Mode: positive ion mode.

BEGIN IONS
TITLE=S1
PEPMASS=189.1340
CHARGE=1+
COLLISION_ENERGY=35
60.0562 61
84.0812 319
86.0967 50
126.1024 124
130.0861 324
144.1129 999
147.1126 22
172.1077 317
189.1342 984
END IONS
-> Neutral formula C7H16N4O2 ([M+H]+); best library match Homoarginine, SMILES N=C(N)NCCCCC(N)C(=O)O. Compound class: Organic acids and derivatives > Carboxylic acids and derivatives. RT 13.3 min.
Peak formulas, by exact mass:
  189.1342: precursor
  172.1077: C7H14N3O2+ (NH3 lost)
  147.1126: C6H15N2O2+ (CH2N2 lost)
  144.1129: C6H14N3O+ (CH3NO lost)
  130.0861: C6H12NO2+ (piece *CCCCC(N)C(=O)O)
  126.1024: C6H12N3+ (CH5NO2 lost)
  86.0967: C5H12N+ (C2H5N3O2 lost)
  84.0812: C5H10N+ (C2H7N3O2 lost)

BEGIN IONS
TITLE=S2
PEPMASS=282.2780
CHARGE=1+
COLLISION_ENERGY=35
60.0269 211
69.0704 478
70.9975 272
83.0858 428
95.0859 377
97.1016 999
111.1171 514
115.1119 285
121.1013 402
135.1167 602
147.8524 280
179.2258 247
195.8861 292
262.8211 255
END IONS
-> Composition C18H36NO+; not identified further. Confidence 0.99. RT 13.6 min.
Peak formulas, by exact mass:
  135.1167: C10H15+ (C8H21NO lost)
  121.1013: C9H13+ (C9H23NO lost)
  115.1119: C7H15O+ (C11H21N lost)
  111.1171: C8H15+ (C10H21NO lost)
  97.1016: C7H13+ (C11H23NO lost)
  95.0859: C7H11+ (C11H25NO lost)
  83.0858: C6H11+ (C12H25NO lost)
  69.0704: C5H9+

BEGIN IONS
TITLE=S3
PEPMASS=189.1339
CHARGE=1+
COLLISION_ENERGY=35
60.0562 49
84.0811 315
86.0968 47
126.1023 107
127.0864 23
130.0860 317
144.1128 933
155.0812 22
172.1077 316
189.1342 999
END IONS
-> Homoarginine, C7H16N4O2, [M+H]+, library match (level 2). SMILES N=C(N)NCCCCC(N)C(=O)O. Class: Organic acids and derivatives > Carboxylic acids and derivatives. RT 13.7 min.
Peak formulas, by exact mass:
  189.1342: precursor
  172.1077: C7H14N3O2+ (NH3 lost)
  144.1128: C6H14N3O+ (CH3NO lost)
  130.0860: C6H12NO2+ (piece *CCCCC(N)C(=O)O)
  127.0864: C6H11N2O+ (CH6N2O lost)
  126.1023: C6H12N3+ (CH5NO2 lost)
  86.0968: C5H12N+ (C2H5N3O2 lost)
  84.0811: C5H10N+ (C2H7N3O2 lost)

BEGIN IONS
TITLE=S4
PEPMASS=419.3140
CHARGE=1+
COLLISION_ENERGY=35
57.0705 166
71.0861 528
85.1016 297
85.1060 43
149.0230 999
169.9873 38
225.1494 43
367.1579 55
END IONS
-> Precursor ion composition C26H43O4+; no structure assigned. RT 14.6 min.
Peak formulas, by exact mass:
  225.1494: C13H21O3+ (C13H22O lost)
  149.0230: C8H5O3+
  85.1016: C6H13+
  71.0861: C5H11+
  57.0705: C4H9+

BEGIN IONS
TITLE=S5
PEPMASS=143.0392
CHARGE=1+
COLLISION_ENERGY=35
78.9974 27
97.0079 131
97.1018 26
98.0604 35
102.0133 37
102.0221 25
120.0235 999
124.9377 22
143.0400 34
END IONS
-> Unassigned. RT 15.7 min.

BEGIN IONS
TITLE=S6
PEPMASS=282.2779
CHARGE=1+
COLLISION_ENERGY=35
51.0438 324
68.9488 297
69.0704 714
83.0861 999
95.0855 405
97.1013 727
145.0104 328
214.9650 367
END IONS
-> Composition C18H36NO+; not identified further. Confidence 0.99. RT 17.0 min.
Peak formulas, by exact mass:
  97.1013: C7H13+ (C11H23NO lost)
  95.0855: C7H11+ (C11H25NO lost)
  83.0861: C6H11+ (C12H25NO lost)
  69.0704: C5H9+

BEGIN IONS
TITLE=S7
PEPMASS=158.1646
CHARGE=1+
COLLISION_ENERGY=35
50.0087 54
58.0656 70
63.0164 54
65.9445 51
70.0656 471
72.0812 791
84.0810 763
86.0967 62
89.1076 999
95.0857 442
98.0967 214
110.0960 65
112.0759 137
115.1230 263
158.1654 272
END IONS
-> Likely formula C8H19N3 ([M+H]+, ion C8H20N3+). Class: Organonitrogen compounds. Confidence 0.95. RT 17.2 min.
Peak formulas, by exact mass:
  158.1654: precursor
  115.1230: C6H15N2+ (C2H5N lost)
  98.0967: C6H12N+ (C2H8N2 lost)
  89.1076: C4H13N2+ (C4H7N lost)
  86.0967: C5H12N+ (C3H8N2 lost)
  84.0810: C5H10N+ (C3H10N2 lost)
  72.0812: C4H10N+ (C4H10N2 lost)
  70.0656: C4H8N+ (C4H12N2 lost)
  58.0656: C3H8N+ (C5H12N2 lost)
Structure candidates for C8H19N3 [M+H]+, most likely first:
  0.15 NCC=CCNCCCCN (in silico)
  0.03 CNCCCNCC=CCN (in silico)
  0.82 something else

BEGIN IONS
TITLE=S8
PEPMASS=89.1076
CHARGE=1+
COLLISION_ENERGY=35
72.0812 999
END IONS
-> Composition C4H13N2+; not identified further. Class: Organonitrogen compounds. May be an in-source fragment. Confidence 1.00. RT 17.2 min.
Peak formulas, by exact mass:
  72.0812: C4H10N+ (NH3 lost)

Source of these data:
Source: Mus musculus
Mass spectrometer: Thermo Q Exactive Orbitrap
Sample metadata: genotype: wild type dam; time: embryonic day 10; material: fetal brain; health: normal pregnancy (euglycemic); treatment: 13C-glucose infusion of dam for 3 hours
Data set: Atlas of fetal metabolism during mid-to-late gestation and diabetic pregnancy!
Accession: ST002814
